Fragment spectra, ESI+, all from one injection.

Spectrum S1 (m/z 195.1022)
strong (>30%): 107.0493 [C7H7O+ (loss of C4H8O2)] 135.0806 [C9H11O+ (loss of C2H4O2)] 163.0758 [C10H11O2+ (loss of CH4O)] 167.0707 [C9H11O3+ (loss of C2H4)] 195.1021 [C11H15O3+ precursor]
medium (5-30%): 81.0702 [C6H9+] 89.0599 103.0545 [C8H7+ (loss of C3H8O3)] 105.0704 [C8H9+ (loss of C3H6O3)] 107.0858 [C8H11+ (loss of C3H4O3)] 109.9587 112.9669 119.0493 [C8H7O+ (loss of C3H8O2)] 131.0494 [C9H7O+ (loss of C2H8O2)] 133.1017 [C10H13+ (loss of CH2O3)] 138.0664 163.0383 177.0547 180.0787
weak (<5%): 79.0550 [C6H7+] 91.0546 [C7H7+]
Call: Composition C11H15O3+; not identified further. Retention time: 280 s.
Possible structures for C11H14O3 [M+H]+ (probability): 2,6-Dimethoxy-4-(1-propenyl)phenol, CC=Cc1cc(OC)c(O)c(OC)c1, p=0.15; other, p=0.85

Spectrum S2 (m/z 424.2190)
strong (>30%): 169.0862 [C9H13O3+] 227.1281 [C12H19O4+]
medium (5-30%): 107.0857 [C8H11+] 163.1119 [C11H15O+] 167.1068 [C10H15O2+] 181.1224 [C11H17O2+] 191.1066 [C12H15O2+] 209.1172 [C12H17O3+]
weak (<5%): 185.1177 [C10H17O3+]
Call: C18H34NO10+; most likely C18H30O10 as [M+NH4]+. No structure assigned. Retention time: 329 s.

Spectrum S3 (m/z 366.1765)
strong (>30%): 85.0286 [C4H5O2+] 87.0079 [C3H3O3+] 97.0286 [C5H5O2+] 105.0184 [C3H5O4+] 109.0286 [C6H5O2+] 127.0391 [C6H7O3+] 145.0498 [C6H9O4+]
medium (5-30%): 69.0339 [C4H5O+] 73.0288 [C3H5O2+] 81.0337 [C5H5O+] 99.0443 [C5H7O2+] 159.0291 [C6H7O5+] 209.1176 [C12H17O3+] 231.0503 249.0611 [C9H13O8+] 295.1173 [C15H19O6+ (loss of H9NO3)]
weak (<5%): 55.0184 [C3H3O+] 189.0397 [C7H9O6+]
Call: C15H28NO9+; most likely C15H24O9 as [M+NH4]+. No structure assigned. Retention time: 339 s.
Possible structures for C15H24O9 [M+NH4]+ (probability): CCC=CCCOC1OC(COC(=O)CC(=O)O)C(O)C(O)C1O, p=0.43; other, p=0.57

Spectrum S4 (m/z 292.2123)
strong (>30%): 111.0806 [C7H11O+] 139.0756 [C8H11O2+]
medium (5-30%): 67.0547 [C5H7+] 71.0860 [C5H11+] 93.0701 [C7H9+] 95.0493 [C6H7O+] 95.0857 [C7H11+] 97.0650 [C6H9O+] 99.0806 [C6H11O+] 123.0806 [C8H11O+] 155.1071 [C9H15O2+] 157.0863 [C8H13O3+] 195.1383 [C12H19O2+ (loss of C2H11NO3)] 221.1541 [C14H21O2+ (loss of H9NO3)] 239.1647 [C14H23O3+ (loss of 2 H2O + NH3)]
weak (<5%): 83.0858 [C6H11+] 115.0393 [C5H7O3+] 121.0651 [C8H9O+]
Call: C14H30NO5+; most likely C14H26O5 as [M+NH4]+. No structure assigned. Retention time: 351 s.
Possible structures for C14H26O5 [M+NH4]+ (probability): CCCCCC(O)C1CC(O)C(CCCC(=O)O)O1, p=0.15; other, p=0.85

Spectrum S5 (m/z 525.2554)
strong (>30%): 223.1696 [C14H23O2+] 241.1801 [C14H25O3+]
medium (5-30%): 71.0859 [C5H11+] 99.0806 [C6H11O+] 107.0860 [C8H11+] 113.0962 [C7H13O+] 135.0807 [C9H11O+] 139.1120 [C9H15O+] 163.1487 [C12H19+] 177.1633 [C13H21+] 187.1485 [C14H19+] 205.1590 [C14H21O+] 277.2026
weak (<5%): 85.1014 [C6H13+] 95.0856 [C7H11+] 121.1012 [C9H13+] 139.0759 [C8H11O2+] 149.0967 [C10H13O+]
Call: Composition C23H41O13+; not identified further. Retention time: 375 s.

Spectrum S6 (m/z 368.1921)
strong (>30%): 85.0287 [C4H5O2+] 87.0079 [C3H3O3+] 105.0185 [C3H5O4+] 127.0392 [C6H7O3+] 145.0497 [C6H9O4+]
medium (5-30%): 69.0340 [C4H5O+] 81.0338 [C5H5O+] 97.0286 [C5H5O2+] 99.0443 [C5H7O2+] 109.0285 [C6H5O2+] 159.0293 [C6H7O5+] 231.0510
weak (<5%): 73.0288 [C3H5O2+] 189.0394 [C7H9O6+] 189.1711 249.0623
Call: C15H30NO9+; most likely C15H26O9 as [M+NH4]+. No structure assigned. Retention time: 381 s.
Possible structures for C15H26O9 [M+NH4]+ (probability): CCCCCCOC1OC(COC(=O)CC(=O)O)C(O)C(O)C1O (in silico), p=0.18; other, p=0.82

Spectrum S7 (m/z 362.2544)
strong (>30%): 97.0651 [C6H9O+] 251.1647 [C15H23O3+] 273.1854 [C18H25O2+ (loss of H11NO4)] 291.1959 [C18H27O3+ (loss of H9NO3)] 309.2066 [C18H29O4+ (loss of 2 H2O + NH3)]
medium (5-30%): 57.0341 [C3H5O+] 69.0704 [C5H9+] 81.0702 [C6H9+] 93.0702 [C7H9+] 95.0857 [C7H11+] 99.0806 [C6H11O+] 105.0701 [C8H9+] 107.0857 [C8H11+] 109.0652 [C7H9O+] 113.0596 [C6H9O2+] 119.0856 [C9H11+] 121.1015 [C9H13+] 125.0966 [C8H13O+] 127.0755 [C7H11O2+] 131.0858 [C10H11+] 135.0806 [C9H11O+] 137.0963 [C9H13O+] 145.1014 [C11H13+] 149.1327 [C11H17+] 173.1180 [C9H17O3+] 177.1285 [C12H17O+] 195.1387 [C12H19O2+] 233.1543 [C15H21O2+]
Call: Composition C18H36NO6+; not identified further. Retention time: 385 s.

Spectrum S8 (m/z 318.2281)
strong (>30%): 69.0703 [C5H9+] 121.1013 [C9H13+] 139.1120 [C9H15O+] 149.0964 [C10H13O+] 167.1070 [C10H15O2+] 185.1177 [C10H17O3+] 247.1698 [C16H23O2+ (loss of H9NO3)]
medium (5-30%): 57.0341 [C3H5O+] 67.0548 [C5H7+] 71.0134 [C3H3O2+] 79.0546 [C6H7+] 81.0703 [C6H9+] 93.0700 [C7H9+] 95.0857 [C7H11+] 105.0701 [C8H9+] 107.0857 [C8H11+] 109.1013 [C8H13+] 119.0857 [C9H11+] 131.0857 [C10H11+] 133.1013 [C10H13+] 135.0806 [C9H11O+] 143.0705 [C7H11O3+] 145.1017 [C11H13+] 163.1128 [C11H15O+] 201.1645 [C15H21+] 211.1490 229.1598 [C16H21O+ (loss of H11NO4)] 265.1803 [C16H25O3+ (loss of 2 H2O + NH3)]
Call: Composition C16H32NO5+; not identified further. Retention time: 390 s.

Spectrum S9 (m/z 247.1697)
strong (>30%): 247.1698 [C16H23O2+ precursor]
medium (5-30%): 67.0546 [C5H7+] 69.0704 [C5H9+] 79.0544 [C6H7+] 81.0702 [C6H9+] 91.0544 [C7H7+] 93.0701 [C7H9+] 95.0856 [C7H11+] 97.0648 [C6H9O+] 105.0702 [C8H9+] 107.0858 [C8H11+] 117.0703 [C9H9+] 119.0858 [C9H11+] 124.0871 131.0859 [C10H11+] 133.1014 [C10H13+] 135.0805 [C9H11O+] 145.1014 [C11H13+] 147.1167 [C11H15+] 149.0966 [C10H13O+ (loss of C6H10O)] 159.1172 [C12H15+ (loss of C4H8O2)] 163.1127 [C11H15O+ (loss of C5H8O)] 169.1012 [C13H13+ (loss of C3H10O2)] 187.1124 [C13H15O+ (loss of C3H8O)] 187.1492 [C14H19+ (loss of C2H4O2)] 201.1642 [C15H21+ (loss of CH2O2)] 211.1484 [C16H19+ (loss of 2 H2O)] 229.1590 [C16H21O+ (loss of H2O)]
Call: Composition C16H23O2+; not identified further. Retention time: 390 s.

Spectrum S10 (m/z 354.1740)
strong (>30%): 81.0702 [C6H9+] 105.0700 [C8H9+] 159.1171 [C12H15+] 161.1328 [C12H17+] 187.1484 [C14H19+] 215.1436 [C15H19O+] 233.1538 [C15H21O2+] 354.1744 [C18H28NO4S+ precursor]
medium (5-30%): 88.0395 [C3H6NO2+] 93.0703 [C7H9+] 95.0857 [C7H11+] 107.0855 [C8H11+] 109.1014 [C8H13+] 119.0858 [C9H11+] 121.1015 [C9H13+] 122.0272 [C3H8NO2S+] 131.0857 [C10H11+] 133.1014 [C10H13+] 145.1012 [C11H13+] 157.1018 [C12H13+] 177.0914 [C11H13O2+] 185.1334 [C14H17+] 189.1642 [C14H21+] 197.1326 [C15H17+] 213.1275 [C15H17O+] 219.1208 [C14H19S+] 247.1157 [C15H19OS+] 265.1264 [C15H21O2S+ (loss of C3H7NO2)]
Call: C18H28NO4S+; most likely C18H27NO4S as [M+H]+. No structure assigned. Retention time: 411 s.
Possible structures for C18H27NO4S [M+H]+ (probability): C=C1CCCC2(C)CC3OC(=O)C(CSCC(N)C(=O)O)C3CC12, p=0.30; CC1=CC2OC(=O)C(CSCC(N)C(=O)O)C2CCC(C)=CCC1, p=0.28; other, p=0.42

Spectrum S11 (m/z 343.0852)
strong (>30%): 245.1176 [C15H17O3+ (loss of H2O4S)] 343.0851 [C15H19O7S+ precursor]
medium (5-30%): 69.0339 [C4H5O+] 171.0807 [C12H11O+] 171.1170 [C13H15+] 172.0888 189.1275 [C13H17O+] 199.1120 [C14H15O+] 217.1228 [C14H17O2+] 263.1283 [C15H19O4+ (loss of SO3)]
weak (<5%): 147.0806 [C10H11O+] 161.0962 [C11H13O+]
Call: C15H19O7S+; most likely C15H18O7S as [M+H]+. No structure assigned. Retention time: 418 s.
Possible structures for C15H18O7S [M+H]+ (probability): 8-deacetylmatricarin-8-sulfate, CC1=CC(=O)C2=C(C)CC(OS(=O)(=O)O)C3C(C)C(=O)OC3C12, p=0.14; other, p=0.86

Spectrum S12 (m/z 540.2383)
strong (>30%): 145.0610 [C5H9N2O3+] 159.1172 [C12H15+] 161.1329 [C12H17+] 187.1483 [C14H19+] 215.1435 [C15H19O+] 411.1961 [C20H31N2O5S+]
medium (5-30%): 81.0703 [C6H9+] 84.0447 [C4H6NO+] 93.0701 [C7H9+] 105.0703 [C8H9+] 119.0857 [C9H11+] 131.0859 [C10H11+] 133.1013 145.1013 [C11H13+] 155.0826 162.0225 [C5H8NO3S+] 179.0489 185.1328 [C14H17+] 189.1642 [C14H21+] 197.1337 [C15H17+] 213.1279 219.1212 [C14H19S+] 233.1541 247.1154 [C15H19OS+] 265.1264 [C15H21O2S+] 308.1676 [C17H26NO2S+] 465.2061 [C23H33N2O6S+ (loss of C2H5NO2)] 540.2394 [C25H38N3O8S+ precursor]
Call: Formula C25H37N3O8S, ion [M+H]+. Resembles Inunolide-Glutathione (CC1=CCC2C(CC(C)=CCC1)OC(=O)C2CSCC(NC(=O)CCC(N)C(=O)O)C(=O)NCC(=O)O) but not peak for peak; possibly an isomer. Retention time: 421 s.

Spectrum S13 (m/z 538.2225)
strong (>30%): 159.1171 [C12H15+] 185.1327 [C14H17+] 213.1278 [C15H17O+] 231.1386 [C15H19O2+ (*CC1C(=O)OC2C1CCC(=C)C1CCC(=C)C12)] 306.1527 [C17H24NO2S+] 409.1798 [C20H29N2O5S+]
medium (5-30%): 76.0219 [C2H6NS+] 84.0448 [C4H6NO+] 129.0663 [C5H9N2O2+] 145.1014 [C11H13+] 157.1019 [C12H13+] 179.0477 183.1172 [C14H15+] 187.1480 [C14H19+] 195.1173 217.1053 [C14H17S+] 245.0994 [C15H17OS+] 263.1101 [C15H19O2S+ (*SCC1C(=O)OC2C1CCC(=C)C1CCC(=C)C12)] 288.1419 [C17H22NOS+] 306.1842 391.1686 [C20H27N2O4S+] 392.1532 [C20H26NO5S+] 463.1909 [C23H31N2O6S+ (loss of C2H5NO2)] 538.2235 [C25H36N3O8S+ precursor]
weak (<5%): 116.0166 143.0857 [C11H11+] 162.0225 [C5H8NO3S+] 233.0608
Call: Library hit: C=C1CCC2C(CSCC(NC(=O)CCC(N)C(=O)O)C(=O)NCC(=O)O)C(=O)OC2C2C(=C)CCC12; C25H35N3O8S; [M+H]+. Stereochemistry is not determined. Retention time: 433 s.

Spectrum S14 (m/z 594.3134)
strong (>30%): 275.2013 [C18H27O2+] 293.2117 [C18H29O3+]
medium (5-30%): 79.0549 [C6H7+] 81.0704 [C6H9+] 83.0860 [C6H11+] 85.0290 [C4H5O2+] 93.0704 [C7H9+] 95.0859 [C7H11+] 97.0291 [C5H5O2+] 97.0654 [C6H9O+] 105.0187 [C3H5O4+] 105.0703 [C8H9+] 107.0863 [C8H11+] 109.0289 [C6H5O2+] 109.1019 [C8H13+] 121.1014 [C9H13+] 125.0966 [C8H13O+] 127.0394 [C6H7O3+] 133.1016 [C10H13+] 147.1169 [C11H15+] 149.0971 [C10H13O+] 159.1177 [C12H15+] 173.1329 [C13H17+] 189.1129 [C9H17O4+] 195.1389 [C12H19O2+] 213.1491 [C12H21O3+] 239.1799 [C18H23+] 257.1922
Call: C27H48NO13+; most likely C27H44O13 as [M+NH4]+. No structure assigned. Retention time: 449 s.

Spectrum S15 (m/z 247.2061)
strong (>30%): 247.2061 [C17H27O+ precursor]
medium (5-30%): 55.0549 [C4H7+] 67.0547 [C5H7+] 69.0703 [C5H9+] 79.0545 [C6H7+] 81.0702 [C6H9+] 93.0701 [C7H9+] 95.0857 [C7H11+] 105.0701 [C8H9+] 107.0857 [C8H11+] 109.0650 [C7H9O+] 109.1014 [C8H13+] 119.0857 [C9H11+] 121.1014 [C9H13+] 123.1170 [C9H15+] 131.0855 [C10H11+] 133.1013 [C10H13+] 135.1170 [C10H15+] 137.0961 [C9H13O+] 145.1015 [C11H13+] 147.1170 [C11H15+] 149.1329 [C11H17+ (loss of C6H10O)] 151.1120 [C10H15O+ (loss of C7H12)] 159.1171 [C12H15+ (loss of C5H12O)] 163.1123 [C11H15O+ (loss of C6H12)] 173.1324 [C13H17+ (loss of C4H10O)] 229.1955 [C17H25+ (loss of H2O)]
weak (<5%): 91.0544 [C7H7+]
Call: Composition C17H27O+; not identified further. Retention time: 467 s.

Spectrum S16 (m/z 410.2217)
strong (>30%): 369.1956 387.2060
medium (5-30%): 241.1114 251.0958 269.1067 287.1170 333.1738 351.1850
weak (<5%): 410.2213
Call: Unknown. Retention time: 490 s.

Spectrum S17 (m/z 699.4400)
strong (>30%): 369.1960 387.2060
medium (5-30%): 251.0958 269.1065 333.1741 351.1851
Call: Not annotated. Retention time: 492 s.

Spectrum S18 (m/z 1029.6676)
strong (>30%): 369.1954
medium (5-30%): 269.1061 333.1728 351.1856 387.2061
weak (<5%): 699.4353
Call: Not annotated. Retention time: 494 s.

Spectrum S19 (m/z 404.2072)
strong (>30%): 105.0701 [C8H9+] 121.0650 [C8H9O+]
medium (5-30%): 69.0339 [C4H5O+] 129.0549 [C6H9O3+] 147.0650 [C6H11O4+]
weak (<5%): 93.0704 [C7H9+] 111.0445 [C6H7O2+] 267.1236 [C14H19O5+]
Call: C22H30NO6+; most likely C22H26O6 as [M+NH4]+. No structure assigned. Retention time: 568 s.
Possible structures for C22H26O6 [M+NH4]+ (probability): Cc1ccc(C2OC3COC(c4ccc(C)cc4)OC3C(C(O)CO)O2)cc1, p=0.47; Cc1ccc(C2OCC(C(O)C(O)C3COC(c4ccc(C)cc4)O3)O2)cc1, p=0.09; Cc1ccccc1C1OC2COC(c3ccccc3C)OC2C(C(O)CO)O1, p=0.04; Cc1ccc(C2OCC(C3OC(c4ccc(C)cc4)OC3C(O)CO)O2)cc1, p=0.03; other, p=0.37

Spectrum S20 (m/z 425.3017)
strong (>30%): 129.0660 [C5H9N2O2+] 130.0501 [C5H8NO3+] 147.0767 [C5H11N2O3+]
medium (5-30%): 81.0702 [C6H9+] 83.0607 [C4H7N2+] 84.0447 [C4H6NO+] 95.0856 [C7H11+] 101.0712 [C4H9N2O+] 102.0549 [C4H8NO2+] 121.1015 [C9H13+] 135.1169 [C10H15+] 261.2219 [C18H29O+]
weak (<5%): 93.0700 [C7H9+] 109.1012 [C8H13+] 149.1328 [C11H17+] 243.2106 [C18H27+]
Call: C23H41N2O5+; most likely C23H40N2O5 as [M+H]+. No structure assigned. Retention time: 579 s.

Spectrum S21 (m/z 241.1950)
strong (>30%): 159.1170 [C12H15+ (loss of C6H10)] 173.1328 [C13H17+ (loss of C5H8)] 241.1958 [C18H25+ precursor]
medium (5-30%): 83.0861 [C6H11+] 117.0706 [C9H9+] 131.0860 [C10H11+] 133.1020 [C10H13+] 145.1018 [C11H13+ (loss of C7H12)] 171.1179 [C13H15+ (loss of C5H10)] 185.1323 [C14H17+ (loss of C4H8)] 199.1486 [C15H19+ (loss of C3H6)] 223.1689
weak (<5%): 62.9421 74.0917 81.0703 [C6H9+] 109.1016 [C8H13+] 227.1451
Call: Composition C18H25+; not identified further. Retention time: 595 s.
Possible structures (probability): CC(C)c1ccc2c(c1)CCC1C(O)CCCC21C as [M+H-H2O]+, p=0.45; CC(C)c1ccc2c(c1)C=CC1CCCCC21C as [M+H]+, p=0.03; other, p=0.52

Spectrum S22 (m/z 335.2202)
strong (>30%): 335.2197 [C18H32NaO4+ precursor]
medium (5-30%): 89.0597 176.1433 201.1643 [C15H21+]
weak (<5%): 58.9884 81.0703 [C6H9+] 242.7325 245.9635 271.2051 287.9803 289.0221 317.2091 [C18H30NaO3+ (loss of H2O)]
Call: Composition C18H32NaO4+; not identified further. This ion alone may not settle the call. Retention time: 609 s.

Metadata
Acquired on: Q Exactive
Study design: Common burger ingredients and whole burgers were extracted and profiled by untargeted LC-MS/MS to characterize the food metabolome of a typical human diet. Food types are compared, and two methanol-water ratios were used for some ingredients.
Run details: extract: methanol-water 1:1; method: reverse phase C18, positive ESI, Q Exactive; material: Lettuce
Title: Burger ingredients common human diet
Tags: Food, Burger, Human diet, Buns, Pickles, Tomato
